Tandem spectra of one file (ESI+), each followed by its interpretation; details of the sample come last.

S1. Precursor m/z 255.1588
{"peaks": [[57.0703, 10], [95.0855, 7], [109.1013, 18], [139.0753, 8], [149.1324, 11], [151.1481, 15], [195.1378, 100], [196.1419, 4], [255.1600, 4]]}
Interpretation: Ion C14H23O4+, likely [M+H]+ of C14H22O4; structure open. Estimated probability 0.90. Observed at 2.3 min.
Peaks:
- 255.1600 C14H23O4+ (precursor)
- 195.1378 C12H19O2+ (C2H4O2 lost)
- 151.1481 C11H19+
- 149.1324 C11H17+
- 139.0753 C8H11O2+
- 109.1013 C8H13+
- 95.0855 C7H11+
- 57.0703 C4H9+

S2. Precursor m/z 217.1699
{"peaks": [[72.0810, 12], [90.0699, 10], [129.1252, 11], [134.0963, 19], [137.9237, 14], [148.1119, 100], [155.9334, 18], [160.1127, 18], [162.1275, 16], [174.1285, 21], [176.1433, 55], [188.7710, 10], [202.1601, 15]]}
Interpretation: Composition C14H21N2+; not identified further. Estimated probability 0.95. Observed at 2.7 min.
Peaks:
- 176.1433 C12H18N+ (C2H3N lost)
- 174.1285 C12H16N+ (C2H5N lost)
- 162.1275 C11H16N+ (C3H5N lost)
- 160.1127 C11H14N+ (C3H7N lost)
- 148.1119 C10H14N+ (C4H7N lost)
- 134.0963 C9H12N+ (C5H9N lost)
- 72.0810 C4H10N+

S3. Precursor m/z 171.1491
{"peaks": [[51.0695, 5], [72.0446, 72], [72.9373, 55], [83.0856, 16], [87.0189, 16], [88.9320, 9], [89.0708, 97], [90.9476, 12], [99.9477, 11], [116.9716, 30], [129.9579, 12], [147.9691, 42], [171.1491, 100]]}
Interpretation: Ion C9H19N2O+, likely [M+H]+ of C9H18N2O; structure open. Estimated probability 0.96. Observed at 4.4 min.
Peaks:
- 171.1491 C9H19N2O+ (precursor)
- 89.0708 C3H9N2O+ (C6H10 lost)
- 83.0856 C6H11+ (C3H8N2O lost)
- 72.0446 C3H6NO+ (C6H13N lost)
Possible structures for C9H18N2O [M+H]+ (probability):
- 3-Cyclohexyl-1,1-dimethylurea, CN(C)C(=O)NC1CCCCC1, p=0.45
- something else, p=0.55

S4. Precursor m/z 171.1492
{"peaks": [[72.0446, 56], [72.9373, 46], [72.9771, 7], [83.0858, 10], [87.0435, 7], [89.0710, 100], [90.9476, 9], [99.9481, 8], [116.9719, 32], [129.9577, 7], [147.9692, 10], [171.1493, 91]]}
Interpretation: Ion C9H19N2O+, likely [M+H]+ of C9H18N2O; structure open. Estimated probability 0.97. Observed at 4.8 min.
Peaks:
- 171.1493 C9H19N2O+ (precursor)
- 89.0710 C3H9N2O+ (C6H10 lost)
- 83.0858 C6H11+ (C3H8N2O lost)
- 72.0446 C3H6NO+ (C6H13N lost)
Possible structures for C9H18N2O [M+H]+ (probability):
- 3-Cyclohexyl-1,1-dimethylurea, CN(C)C(=O)NC1CCCCC1, p=0.46
- something else, p=0.54

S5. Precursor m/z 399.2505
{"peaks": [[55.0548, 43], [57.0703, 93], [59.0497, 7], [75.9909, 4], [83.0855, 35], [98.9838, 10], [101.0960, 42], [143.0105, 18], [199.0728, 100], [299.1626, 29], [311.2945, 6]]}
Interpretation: Composition C18H40O7P+; not identified further. Estimated probability 1.00. Observed at 10.6 min.
Peaks:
- 299.1626 C12H28O6P+
- 199.0728 C6H16O5P+
- 143.0105 C2H8O5P+
- 101.0960 C6H13O+
- 98.9838 H4O4P+
- 83.0855 C6H11+
- 59.0497 C3H7O+
- 57.0703 C4H9+
- 55.0548 C4H7+

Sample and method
Mass spectrometer: Q Exactive
Run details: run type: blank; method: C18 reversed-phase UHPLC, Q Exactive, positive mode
Title: SEED - Rat Cecum
Accession: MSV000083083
